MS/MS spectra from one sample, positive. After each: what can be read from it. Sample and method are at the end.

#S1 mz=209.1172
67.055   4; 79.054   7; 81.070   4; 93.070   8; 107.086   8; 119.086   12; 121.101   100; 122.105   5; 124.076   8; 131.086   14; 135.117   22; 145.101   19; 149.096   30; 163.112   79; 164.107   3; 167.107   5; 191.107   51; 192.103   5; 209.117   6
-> Ion C12H17O3+, likely [M+H]+ of C12H16O3; structure open. Confidence 0.84. Elutes at 160 s.
Fragment ions: 79.054 C6H7+ | 93.070 C7H9+ | 107.086 C8H11+ | 119.086 C9H11+ | 121.101 C9H13+ | 131.086 C10H11+ | 135.117 C10H15+ | 145.101 C11H13+ | 149.096 C10H13O+ | 163.112 C11H15O+ | 167.107 C10H15O2+ | 191.107 C12H15O2+ | 209.117 C12H17O3+ (precursor)

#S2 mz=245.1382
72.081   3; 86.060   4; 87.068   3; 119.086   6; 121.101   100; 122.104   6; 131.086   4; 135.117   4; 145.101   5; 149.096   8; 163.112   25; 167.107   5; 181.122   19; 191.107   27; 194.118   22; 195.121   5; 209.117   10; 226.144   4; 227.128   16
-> Ion C12H21O5+, likely [M+H]+ of C12H20O5; structure open. Confidence 0.98. Elutes at 160 s.
Fragment ions: 119.086 C9H11+ | 121.101 C9H13+ | 135.117 C10H15+ | 145.101 C11H13+ | 149.096 C10H13O+ | 163.112 C11H15O+ | 167.107 C10H15O2+ | 181.122 C11H17O2+ | 191.107 C12H15O2+ | 209.117 C12H17O3+ | 227.128 C12H19O4+

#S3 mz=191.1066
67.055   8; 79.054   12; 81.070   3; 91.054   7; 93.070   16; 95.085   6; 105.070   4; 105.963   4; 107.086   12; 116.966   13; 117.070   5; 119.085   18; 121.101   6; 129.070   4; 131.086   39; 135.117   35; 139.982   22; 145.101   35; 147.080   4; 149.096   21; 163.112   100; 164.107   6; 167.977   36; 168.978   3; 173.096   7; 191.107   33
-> Ion formula C12H15O2+; adduct and structure open. Confidence 1.00. Elutes at 160 s.
Fragment ions: 67.055 C5H7+ | 79.054 C6H7+ | 91.054 C7H7+ | 93.070 C7H9+ | 95.085 C7H11+ | 107.086 C8H11+ | 117.070 C9H9+ | 119.085 C9H11+ | 121.101 C9H13+ | 131.086 C10H11+ | 135.117 C10H15+ | 145.101 C11H13+ | 147.080 C10H11O+ | 149.096 C10H13O+ | 163.112 C11H15O+ | 173.096 C12H13O+ | 191.107 C12H15O2+ (precursor)

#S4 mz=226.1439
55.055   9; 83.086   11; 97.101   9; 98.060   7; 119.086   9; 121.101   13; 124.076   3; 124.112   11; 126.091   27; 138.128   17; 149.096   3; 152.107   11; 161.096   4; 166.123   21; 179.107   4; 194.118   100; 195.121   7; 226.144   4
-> Ion C12H20NO3+, likely [M+H]+ of C12H19NO3; structure open. Confidence 0.91. Elutes at 161 s.
Fragment ions: 55.055 C4H7+ | 83.086 C6H11+ | 97.101 C7H13+ | 98.060 C5H8NO+ | 119.086 C9H11+ | 121.101 C9H13+ | 124.112 C8H14N+ | 126.091 C7H12NO+ | 138.128 C9H16N+ | 152.107 C9H14NO+ | 161.096 C11H13O+ | 166.123 C10H16NO+ | 194.118 C11H16NO2+ | 226.144 C12H20NO3+ (precursor)

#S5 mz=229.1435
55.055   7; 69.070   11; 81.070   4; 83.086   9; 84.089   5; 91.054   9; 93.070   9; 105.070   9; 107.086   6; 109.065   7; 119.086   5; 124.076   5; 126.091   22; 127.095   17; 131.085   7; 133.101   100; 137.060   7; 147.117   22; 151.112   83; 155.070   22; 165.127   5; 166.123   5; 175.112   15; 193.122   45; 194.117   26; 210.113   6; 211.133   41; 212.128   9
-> Ion C12H21O4+, likely [M+H]+ of C12H20O4; structure open. Confidence 0.92. Elutes at 162 s.
Fragment ions: 55.055 C4H7+ | 69.070 C5H9+ | 81.070 C6H9+ | 83.086 C6H11+ | 91.054 C7H7+ | 93.070 C7H9+ | 105.070 C8H9+ | 107.086 C8H11+ | 109.065 C7H9O+ | 119.086 C9H11+ | 131.085 C10H11+ | 133.101 C10H13+ | 147.117 C11H15+ | 151.112 C10H15O+ | 155.070 C8H11O3+ | 165.127 C11H17O+ | 175.112 C12H15O+ | 193.122 C12H17O2+ | 211.133 C12H19O3+
Ranked candidates for C12H20O4 [M+H]+: 11-hydroxy-9,10-dihydrojasmonic acid, CC(O)CCCC1C(=O)CCC1CC(=O)O (0.09) | 12-hydroxy-9,10-dihydrojasmonic acid, O=C(O)CC1CCC(=O)C1CCCCCO (0.06) | CCC(O)CCC1C(=O)CCC1CC(=O)O (in silico) (0.03) | other (0.82)

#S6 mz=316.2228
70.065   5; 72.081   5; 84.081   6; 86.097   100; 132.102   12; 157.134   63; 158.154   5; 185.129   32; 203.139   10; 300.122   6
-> Ion C15H30N3O4+, likely [M+H]+ of C15H29N3O4; structure open. Confidence 0.98. Elutes at 162 s.
Fragment ions: 70.065 C4H8N+ | 72.081 C4H10N+ | 84.081 C5H10N+ | 86.097 C5H12N+ | 132.102 C6H14NO2+ | 157.134 C8H17N2O+ | 158.154 C9H20NO+ | 185.129 C9H17N2O2+ | 203.139 C9H19N2O3+
Ranked candidates for C15H29N3O4 [M+H]+: Ala-Ile-Ile, CCC(C)C(NC(=O)C(NC(=O)C(C)N)C(C)CC)C(=O)O (0.08) | Ala-Ile-Leu, CCC(C)C(NC(=O)C(C)N)C(=O)NC(CC(C)C)C(=O)O (0.06) | Ala-Leu-Ile, CCC(C)C(NC(=O)C(CC(C)C)NC(=O)C(C)N)C(=O)O (0.05) | Ala-Leu-Leu, CC(C)CC(NC(=O)C(CC(C)C)NC(=O)C(C)N)C(=O)O (0.03) | other (0.78)

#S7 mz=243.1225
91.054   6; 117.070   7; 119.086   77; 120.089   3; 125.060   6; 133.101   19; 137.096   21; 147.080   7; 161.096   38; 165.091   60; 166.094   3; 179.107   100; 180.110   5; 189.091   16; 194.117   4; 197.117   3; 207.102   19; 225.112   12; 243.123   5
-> Ion formula C12H19O5+; adduct and structure open. Confidence 1.00. Elutes at 162 s.
Fragment ions: 91.054 C7H7+ | 117.070 C9H9+ | 119.086 C9H11+ | 125.060 C7H9O2+ | 133.101 C10H13+ | 137.096 C9H13O+ | 147.080 C10H11O+ | 161.096 C11H13O+ | 165.091 C10H13O2+ | 179.107 C11H15O2+ | 189.091 C12H13O2+ | 207.102 C12H15O3+ | 225.112 C12H17O4+ | 243.123 C12H19O5+ (precursor)

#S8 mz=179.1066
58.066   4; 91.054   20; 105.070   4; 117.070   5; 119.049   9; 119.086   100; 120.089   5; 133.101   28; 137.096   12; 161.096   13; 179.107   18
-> Ion formula C11H15O2+; adduct and structure open. Confidence 1.00. Elutes at 162 s.
Fragment ions: 91.054 C7H7+ | 105.070 C8H9+ | 117.070 C9H9+ | 119.049 C8H7O+ | 119.086 C9H11+ | 133.101 C10H13+ | 137.096 C9H13O+ | 161.096 C11H13O+ | 179.107 C11H15O2+ (precursor)

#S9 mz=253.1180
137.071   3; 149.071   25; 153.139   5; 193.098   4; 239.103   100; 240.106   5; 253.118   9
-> Ion C12H17N2O4+, likely [M+H]+ of C12H16N2O4; structure open. Confidence 0.92. Elutes at 163 s.
Fragment ions: 149.071 C8H9N2O+ | 153.139 C9H17N2+ | 239.103 C11H15N2O4+ | 253.118 C12H17N2O4+ (precursor)

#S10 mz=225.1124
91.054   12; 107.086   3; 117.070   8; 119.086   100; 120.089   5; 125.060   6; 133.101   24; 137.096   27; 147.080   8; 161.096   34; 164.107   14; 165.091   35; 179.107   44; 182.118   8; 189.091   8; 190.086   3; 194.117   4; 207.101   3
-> Ion formula C12H17O4+; adduct and structure open. Confidence 1.00. Elutes at 163 s.
Fragment ions: 91.054 C7H7+ | 117.070 C9H9+ | 119.086 C9H11+ | 125.060 C7H9O2+ | 133.101 C10H13+ | 137.096 C9H13O+ | 147.080 C10H11O+ | 161.096 C11H13O+ | 165.091 C10H13O2+ | 179.107 C11H15O2+ | 189.091 C12H13O2+

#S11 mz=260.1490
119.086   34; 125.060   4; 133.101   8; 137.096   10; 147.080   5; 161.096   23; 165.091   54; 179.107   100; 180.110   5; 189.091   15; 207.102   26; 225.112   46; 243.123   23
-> Ion formula C12H22NO5+; adduct and structure open. Confidence 1.00. Elutes at 163 s.
Fragment ions: 119.086 C9H11+ | 133.101 C10H13+ | 137.096 C9H13O+ | 147.080 C10H11O+ | 161.096 C11H13O+ | 165.091 C10H13O2+ | 179.107 C11H15O2+ | 189.091 C12H13O2+ | 207.102 C12H15O3+ | 225.112 C12H17O4+ | 243.123 C12H19O5+

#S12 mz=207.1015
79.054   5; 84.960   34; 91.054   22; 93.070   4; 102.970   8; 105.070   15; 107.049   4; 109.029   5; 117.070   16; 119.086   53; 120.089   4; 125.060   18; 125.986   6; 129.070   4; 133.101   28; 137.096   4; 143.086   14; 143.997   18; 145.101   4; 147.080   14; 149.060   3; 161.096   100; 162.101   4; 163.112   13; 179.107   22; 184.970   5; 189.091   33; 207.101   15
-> Ion formula C12H15O3+; adduct and structure open. Confidence 1.00. May be an in-source fragment of S7. Elutes at 164 s.
Fragment ions: 79.054 C6H7+ | 91.054 C7H7+ | 93.070 C7H9+ | 105.070 C8H9+ | 109.029 C6H5O2+ | 117.070 C9H9+ | 119.086 C9H11+ | 125.060 C7H9O2+ | 129.070 C10H9+ | 133.101 C10H13+ | 137.096 C9H13O+ | 143.086 C11H11+ | 147.080 C10H11O+ | 161.096 C11H13O+ | 163.112 C11H15O+ | 179.107 C11H15O2+ | 189.091 C12H13O2+ | 207.101 C12H15O3+ (precursor)

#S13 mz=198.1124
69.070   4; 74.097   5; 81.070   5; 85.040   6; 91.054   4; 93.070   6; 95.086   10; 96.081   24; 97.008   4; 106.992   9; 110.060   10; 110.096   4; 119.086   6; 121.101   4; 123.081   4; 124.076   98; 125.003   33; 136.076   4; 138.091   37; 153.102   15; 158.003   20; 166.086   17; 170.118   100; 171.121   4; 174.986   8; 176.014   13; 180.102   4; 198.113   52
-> Ion formula C10H16NO3+; adduct and structure open. Confidence 0.99. Elutes at 164 s.
Fragment ions: 74.097 C4H12N+ | 81.070 C6H9+ | 91.054 C7H7+ | 93.070 C7H9+ | 95.086 C7H11+ | 96.081 C6H10N+ | 110.060 C6H8NO+ | 119.086 C9H11+ | 121.101 C9H13+ | 123.081 C8H11O+ | 124.076 C7H10NO+ | 136.076 C8H10NO+ | 138.091 C8H12NO+ | 166.086 C9H12NO2+ | 170.118 C9H16NO2+ | 198.113 C10H16NO3+ (precursor)

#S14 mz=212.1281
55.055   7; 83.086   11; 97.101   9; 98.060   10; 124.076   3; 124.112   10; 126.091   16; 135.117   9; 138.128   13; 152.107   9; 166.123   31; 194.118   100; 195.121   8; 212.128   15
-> Ion C11H18NO3+, likely [M+H]+ of C11H17NO3; structure open. Confidence 0.85. Elutes at 166 s.
Fragment ions: 55.055 C4H7+ | 83.086 C6H11+ | 97.101 C7H13+ | 98.060 C5H8NO+ | 124.112 C8H14N+ | 126.091 C7H12NO+ | 135.117 C10H15+ | 138.128 C9H16N+ | 152.107 C9H14NO+ | 166.123 C10H16NO+ | 194.118 C11H16NO2+ | 212.128 C11H18NO3+ (precursor)

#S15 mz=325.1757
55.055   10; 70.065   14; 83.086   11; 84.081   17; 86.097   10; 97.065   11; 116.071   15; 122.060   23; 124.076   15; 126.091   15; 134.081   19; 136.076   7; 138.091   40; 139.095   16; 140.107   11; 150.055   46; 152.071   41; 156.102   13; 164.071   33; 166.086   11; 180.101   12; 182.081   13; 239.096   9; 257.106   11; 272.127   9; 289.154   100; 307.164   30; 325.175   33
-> Ion C16H25N2O5+, likely [M+H]+ of C16H24N2O5; structure open. Confidence 0.73. Elutes at 167 s.
Fragment ions: 55.055 C4H7+ | 70.065 C4H8N+ | 83.086 C6H11+ | 84.081 C5H10N+ | 86.097 C5H12N+ | 97.065 C6H9O+ | 116.071 C5H10NO2+ | 122.060 C7H8NO+ | 124.076 C7H10NO+ | 126.091 C7H12NO+ | 134.081 C5H12NO3+ | 136.076 C8H10NO+ | 138.091 C8H12NO+ | 140.107 C8H14NO+ | 150.055 C8H8NO2+ | 152.071 C8H10NO2+ | 156.102 C8H14NO2+ | 164.071 C9H10NO2+ | 166.086 C9H12NO2+ | 180.101 C10H14NO2+ | 182.081 C9H12NO3+ | 257.106 C15H15NO3+• | 272.127 C16H18NO3+ | 289.154 C16H21N2O3+ | 307.164 C16H23N2O4+ | 325.175 C16H25N2O5+ (precursor)

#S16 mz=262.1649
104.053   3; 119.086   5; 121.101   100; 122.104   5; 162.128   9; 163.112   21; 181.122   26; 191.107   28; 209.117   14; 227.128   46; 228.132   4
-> Ion C12H24NO5+, likely [M+NH4]+ of C12H20O5; structure open. Confidence 0.97. Elutes at 168 s.
Fragment ions: 119.086 C9H11+ | 121.101 C9H13+ | 162.128 C11H16N+ | 163.112 C11H15O+ | 181.122 C11H17O2+ | 191.107 C12H15O2+ | 209.117 C12H17O3+ | 227.128 C12H19O4+

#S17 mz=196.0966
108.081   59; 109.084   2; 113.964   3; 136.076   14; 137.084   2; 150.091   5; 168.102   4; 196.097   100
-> Ion formula C10H14NO3+; adduct and structure open. Confidence 1.00. Elutes at 168 s.
Fragment ions: 108.081 C7H10N+ | 136.076 C8H10NO+ | 150.091 C9H12NO+ | 168.102 C9H14NO2+ | 196.097 C10H14NO3+ (precursor)

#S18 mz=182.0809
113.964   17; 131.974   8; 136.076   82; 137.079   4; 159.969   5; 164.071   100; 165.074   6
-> Ion C9H12NO3+, likely [M+H]+ of C9H11NO3; structure open. Confidence 0.90. Elutes at 169 s.
Fragment ions: 136.076 C8H10NO+ | 164.071 C9H10NO2+

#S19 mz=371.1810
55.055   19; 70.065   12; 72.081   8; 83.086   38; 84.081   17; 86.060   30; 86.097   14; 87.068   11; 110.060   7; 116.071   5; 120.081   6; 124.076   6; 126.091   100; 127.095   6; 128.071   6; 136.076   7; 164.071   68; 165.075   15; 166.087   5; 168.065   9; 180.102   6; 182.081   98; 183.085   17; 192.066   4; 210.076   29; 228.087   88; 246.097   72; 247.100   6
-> Best formula C17H26N2O7 as [M+H]+; not identified further. Elutes at 169 s.
Fragment ions: 55.055 C4H7+ | 70.065 C4H8N+ | 72.081 C4H10N+ | 83.086 C6H11+ | 84.081 C5H10N+ | 86.060 C4H8NO+ | 86.097 C5H12N+ | 110.060 C6H8NO+ | 116.071 C5H10NO2+ | 120.081 C8H10N+ | 124.076 C7H10NO+ | 126.091 C7H12NO+ | 128.071 C6H10NO2+ | 136.076 C8H10NO+ | 164.071 C9H10NO2+ | 166.087 C9H12NO2+ | 168.065 C8H10NO3+ | 180.102 C10H14NO2+ | 182.081 C9H12NO3+ | 192.066 C10H10NO3+ | 210.076 C10H12NO4+ | 228.087 C10H14NO5+ | 246.097 C10H16NO6+

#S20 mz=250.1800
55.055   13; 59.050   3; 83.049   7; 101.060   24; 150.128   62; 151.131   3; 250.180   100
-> Ion formula C15H24NO2+; adduct and structure open. Confidence 1.00. Elutes at 170 s.
Fragment ions: 55.055 C4H7+ | 59.050 C3H7O+ | 83.049 C5H7O+ | 101.060 C5H9O2+ | 150.128 C10H16N+ | 250.180 C15H24NO2+ (precursor)

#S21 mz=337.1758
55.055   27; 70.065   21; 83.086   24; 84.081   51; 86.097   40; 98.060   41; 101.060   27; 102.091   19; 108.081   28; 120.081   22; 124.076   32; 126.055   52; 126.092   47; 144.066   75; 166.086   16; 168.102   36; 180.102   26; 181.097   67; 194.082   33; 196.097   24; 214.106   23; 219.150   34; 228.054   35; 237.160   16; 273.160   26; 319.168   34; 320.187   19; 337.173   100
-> No annotation. Elutes at 171 s.

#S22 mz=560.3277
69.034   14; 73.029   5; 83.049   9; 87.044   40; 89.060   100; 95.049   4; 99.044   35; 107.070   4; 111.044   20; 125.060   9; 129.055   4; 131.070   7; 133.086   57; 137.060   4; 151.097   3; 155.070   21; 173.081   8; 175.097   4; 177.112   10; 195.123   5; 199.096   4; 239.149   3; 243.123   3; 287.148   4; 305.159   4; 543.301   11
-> Ion C24H50NO13+, likely [M+NH4]+ of C24H46O13; structure open. Confidence 0.98. Elutes at 172 s.
Fragment ions: 69.034 C4H5O+ | 73.029 C3H5O2+ | 83.049 C5H7O+ | 87.044 C4H7O2+ | 89.060 C4H9O2+ | 95.049 C6H7O+ | 99.044 C5H7O2+ | 111.044 C6H7O2+ | 125.060 C7H9O2+ | 129.055 C6H9O3+ | 131.070 C6H11O3+ | 133.086 C6H13O3+ | 137.060 C8H9O2+ | 155.070 C8H11O3+ | 173.081 C8H13O4+ | 177.112 C8H17O4+ | 195.123 C8H19O5+ | 199.096 C10H15O4+ | 287.148 C14H23O6+ | 543.301 C24H47O13+

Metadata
Organism: Homo sapiens
Acquired on: Q Exactive
Material: stool
Treatment: stored dry (no buffer)
Method: C18 RP UHPLC positive, Q Exactive
Study: Neurogerm Core buffer-stored samples.
